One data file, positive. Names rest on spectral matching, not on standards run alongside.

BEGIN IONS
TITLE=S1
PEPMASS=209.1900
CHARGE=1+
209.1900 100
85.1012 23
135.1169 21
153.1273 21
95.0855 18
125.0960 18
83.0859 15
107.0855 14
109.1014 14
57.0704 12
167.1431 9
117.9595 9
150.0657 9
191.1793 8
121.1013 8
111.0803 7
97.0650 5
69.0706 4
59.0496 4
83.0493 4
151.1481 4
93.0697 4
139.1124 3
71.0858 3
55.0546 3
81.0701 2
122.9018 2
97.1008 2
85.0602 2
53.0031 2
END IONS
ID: Ion formula C14H25O+; adduct and structure open. Confidence 1.00. Retention 320 s.
Peaks:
- 53.0031 C3HO+
- 55.0546 C4H7+
- 57.0704 C4H9+
- 59.0496 C3H7O+
- 69.0706 C5H9+
- 71.0858 C5H11+
- 81.0701 C6H9+
- 83.0493 C5H7O+
- 83.0859 C6H11+
- 85.1012 C6H13+
- 93.0697 C7H9+
- 95.0855 C7H11+
- 97.0650 C6H9O+
- 97.1008 C7H13+
- 107.0855 C8H11+
- 109.1014 C8H13+
- 111.0803 C7H11O+ (loss of C7H14)
- 121.1013 C9H13+ (loss of C5H12O)
- 125.0960 C8H13O+ (loss of C6H12)
- 135.1169 C10H15+ (loss of C4H10O)
- 139.1124 C9H15O+ (loss of C5H10)
- 151.1481 C11H19+ (loss of C3H6O)
- 153.1273 C10H17O+ (loss of C4H8)
- 167.1431 C11H19O+ (loss of C3H6)
- 191.1793 C14H23+ (loss of H2O)
- 209.1900 C14H25O+ (precursor)
Candidates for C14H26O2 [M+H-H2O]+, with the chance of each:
- 2,4,7,9-Tetramethyl-5-decyne-4,7-diol, CC(C)CC(C)(O)C#CC(C)(O)CC(C)C (0.30)
- other (0.70)

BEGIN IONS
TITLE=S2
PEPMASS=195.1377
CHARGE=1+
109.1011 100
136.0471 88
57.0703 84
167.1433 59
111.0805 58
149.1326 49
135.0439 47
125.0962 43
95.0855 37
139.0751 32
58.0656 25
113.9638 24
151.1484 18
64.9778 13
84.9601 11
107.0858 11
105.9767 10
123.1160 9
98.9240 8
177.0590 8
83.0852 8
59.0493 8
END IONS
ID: Ion formula C12H19O2+; adduct and structure open. Confidence 0.98. Retention 287 s.
Peaks:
- 57.0703 C4H9+
- 59.0493 C3H7O+
- 83.0852 C6H11+
- 95.0855 C7H11+
- 107.0858 C8H11+ (loss of C4H8O2)
- 109.1011 C8H13+ (loss of C4H6O2)
- 111.0805 C7H11O+ (loss of C5H8O)
- 123.1160 C9H15+ (loss of C3H4O2)
- 125.0962 C8H13O+ (loss of C4H6O)
- 139.0751 C8H11O2+ (loss of C4H8)
- 149.1326 C11H17+ (loss of CH2O2)
- 151.1484 C11H19+ (loss of CO2)
- 167.1433 C11H19O+ (loss of CO)

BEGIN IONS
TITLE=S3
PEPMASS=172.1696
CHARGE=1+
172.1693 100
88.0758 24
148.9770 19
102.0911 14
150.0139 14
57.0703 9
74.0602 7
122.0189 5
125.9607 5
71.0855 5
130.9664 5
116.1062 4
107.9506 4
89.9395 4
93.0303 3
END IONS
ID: Likely formula C10H21NO ([M+H]+, ion C10H22NO+). Confidence 0.97. Retention 306 s.
Peaks:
- 57.0703 C4H9+
- 71.0855 C5H11+
- 74.0602 C3H8NO+ (loss of C7H14)
- 88.0758 C4H10NO+ (loss of C6H12)
- 102.0911 C5H12NO+ (loss of C5H10)
- 116.1062 C6H14NO+ (loss of C4H8)
- 172.1693 C10H22NO+ (precursor)
Candidates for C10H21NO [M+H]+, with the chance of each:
- Decanamide, CCCCCCCCCC(N)=O (0.48)
- other (0.52)

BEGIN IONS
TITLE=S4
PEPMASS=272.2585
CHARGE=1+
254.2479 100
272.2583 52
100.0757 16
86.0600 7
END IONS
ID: Likely formula C16H33NO2 ([M+H]+, ion C16H34NO2+). Confidence 0.81. Retention 311 s.
Peaks:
- 86.0600 C4H8NO+
- 100.0757 C5H10NO+
- 254.2479 C16H32NO+ (loss of H2O)
- 272.2583 C16H34NO2+ (precursor)
Candidates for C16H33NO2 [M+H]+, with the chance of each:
- CCCCCCCCCCCCN1CCOC(O)C1 (in silico) (0.11)
- other (0.89)

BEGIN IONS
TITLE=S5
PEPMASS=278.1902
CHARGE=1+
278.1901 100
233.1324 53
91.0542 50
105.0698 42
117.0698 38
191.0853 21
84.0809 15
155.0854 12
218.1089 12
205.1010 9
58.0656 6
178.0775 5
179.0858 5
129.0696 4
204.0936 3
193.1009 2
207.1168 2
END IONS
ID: Level 2: Amitriptyline | C20H23N | [M+H]+ | CN(C)CCC=C1c2ccccc2CCc2ccccc21 No standard was run, so an isomer is possible. Retention 262 s.
Peaks:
- 58.0656 C3H8N+ dimethyliminium
- 84.0809 C5H10N+
- 91.0542 C7H7+ benzyl/tropylium
- 105.0698 C8H9+
- 117.0698 C9H9+
- 129.0696 C10H9+
- 155.0854 C12H11+
- 179.0858 C14H11+ (loss of C6H13N)
- 191.0853 C15H11+ (loss of C5H13N)
- 193.1009 C15H13+ (loss of C5H11N)
- 205.1010 C16H13+ (loss of C4H11N)
- 207.1168 C16H15+ (loss of C4H9N)
- 218.1089 C17H14+•
- 233.1324 C18H17+ (loss of C2H7N)
- 278.1901 C20H24N+ (precursor)

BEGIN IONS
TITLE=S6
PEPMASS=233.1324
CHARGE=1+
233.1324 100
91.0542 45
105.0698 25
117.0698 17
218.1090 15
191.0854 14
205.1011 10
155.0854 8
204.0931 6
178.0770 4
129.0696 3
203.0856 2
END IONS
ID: Ion formula C18H17+; adduct and structure open. Confidence 1.00. Retention 265 s.
Peaks:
- 91.0542 C7H7+
- 105.0698 C8H9+
- 117.0698 C9H9+
- 129.0696 C10H9+
- 155.0854 C12H11+ (loss of C6H6)
- 191.0854 C15H11+ (loss of C3H6)
- 203.0856 C16H11+ (loss of C2H6)
- 204.0931 C16H12+•
- 205.1011 C16H13+ (loss of C2H4)
- 218.1090 C17H14+•
- 233.1324 C18H17+ (precursor)

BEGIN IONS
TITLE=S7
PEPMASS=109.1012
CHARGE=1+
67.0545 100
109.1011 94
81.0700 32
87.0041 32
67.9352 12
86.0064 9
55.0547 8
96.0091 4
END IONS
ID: Ion formula C8H13+; adduct and structure open. Confidence 1.00. Retention 232 s.
Peaks:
- 55.0547 C4H7+ (loss of C4H6)
- 67.0545 C5H7+ (loss of C3H6)
- 81.0700 C6H9+ (loss of C2H4)
- 109.1011 C8H13+ (precursor)

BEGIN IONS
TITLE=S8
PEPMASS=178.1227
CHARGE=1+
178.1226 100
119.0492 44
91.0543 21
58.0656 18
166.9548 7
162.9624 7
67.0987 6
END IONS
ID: Ion formula C11H16NO+; adduct and structure open. Confidence 1.00. Retention 32 s.
Peaks:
- 58.0656 C3H8N+
- 91.0543 C7H7+ (loss of C4H9NO)
- 119.0492 C8H7O+ (loss of C3H9N)
- 178.1226 C11H16NO+ (precursor)
Candidates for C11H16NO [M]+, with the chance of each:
- (3-formylphenyl)methyl-trimethylazanium, C[N+](C)(C)Cc1cccc(C=O)c1 (0.34)
- (2-formylphenyl)methyl-trimethylazanium, C[N+](C)(C)Cc1ccccc1C=O (0.27)
- trimethyl(phenacyl)azanium, C[N+](C)(C)CC(=O)c1ccccc1 (0.16)
- (4-formylphenyl)methyl-trimethylazanium, C[N+](C)(C)Cc1ccc(C=O)cc1 (0.04)
- other (0.19)

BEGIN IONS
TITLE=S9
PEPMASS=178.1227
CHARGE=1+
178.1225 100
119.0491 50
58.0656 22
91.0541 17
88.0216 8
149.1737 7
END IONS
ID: Ion formula C11H16NO+; adduct and structure open. Confidence 1.00. Retention 105 s.
Peaks:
- 58.0656 C3H8N+
- 91.0541 C7H7+ (loss of C4H9NO)
- 119.0491 C8H7O+ (loss of C3H9N)
- 178.1225 C11H16NO+ (precursor)
Candidates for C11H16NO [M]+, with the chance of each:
- (3-formylphenyl)methyl-trimethylazanium, C[N+](C)(C)Cc1cccc(C=O)c1 (0.34)
- (2-formylphenyl)methyl-trimethylazanium, C[N+](C)(C)Cc1ccccc1C=O (0.27)
- trimethyl(phenacyl)azanium, C[N+](C)(C)CC(=O)c1ccccc1 (0.16)
- (4-formylphenyl)methyl-trimethylazanium, C[N+](C)(C)Cc1ccc(C=O)cc1 (0.04)
- other (0.19)

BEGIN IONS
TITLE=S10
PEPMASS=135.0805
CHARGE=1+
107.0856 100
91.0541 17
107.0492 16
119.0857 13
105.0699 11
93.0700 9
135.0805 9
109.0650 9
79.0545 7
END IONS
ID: Ion formula C9H11O+; adduct and structure open. Class: Benzene and substituted derivatives. Confidence 1.00. Retention 334 s.
Peaks:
- 79.0545 C6H7+ (loss of C3H4O)
- 91.0541 C7H7+ (loss of C2H4O)
- 93.0700 C7H9+ (loss of C2H2O)
- 105.0699 C8H9+ (loss of CH2O)
- 107.0492 C7H7O+ (loss of C2H4)
- 107.0856 C8H11+ (loss of CO)
- 109.0650 C7H9O+ (loss of C2H2)
- 135.0805 C9H11O+ (precursor)

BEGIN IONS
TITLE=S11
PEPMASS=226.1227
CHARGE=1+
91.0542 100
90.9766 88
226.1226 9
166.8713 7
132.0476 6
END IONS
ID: Ion formula C15H16NO+; adduct and structure open. Confidence 0.92. Retention 306 s.
Peaks:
- 91.0542 C7H7+
- 226.1226 C15H16NO+ (precursor)

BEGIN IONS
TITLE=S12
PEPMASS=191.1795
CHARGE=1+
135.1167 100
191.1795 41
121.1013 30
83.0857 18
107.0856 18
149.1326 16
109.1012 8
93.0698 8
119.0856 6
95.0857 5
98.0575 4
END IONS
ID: Ion formula C14H23+; adduct and structure open. Confidence 1.00. Retention 319 s.
Peaks:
- 83.0857 C6H11+
- 93.0698 C7H9+ (loss of C7H14)
- 95.0857 C7H11+ (loss of C7H12)
- 107.0856 C8H11+ (loss of C6H12)
- 109.1012 C8H13+ (loss of C6H10)
- 119.0856 C9H11+ (loss of C5H12)
- 121.1013 C9H13+ (loss of C5H10)
- 135.1167 C10H15+ (loss of C4H8)
- 149.1326 C11H17+ (loss of C3H6)
- 191.1795 C14H23+ (precursor)

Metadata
Instrument: Q Exactive
Sample: method: C18 reversed-phase, positive mode, Q Exactive DDA; run type: blank
Dataset: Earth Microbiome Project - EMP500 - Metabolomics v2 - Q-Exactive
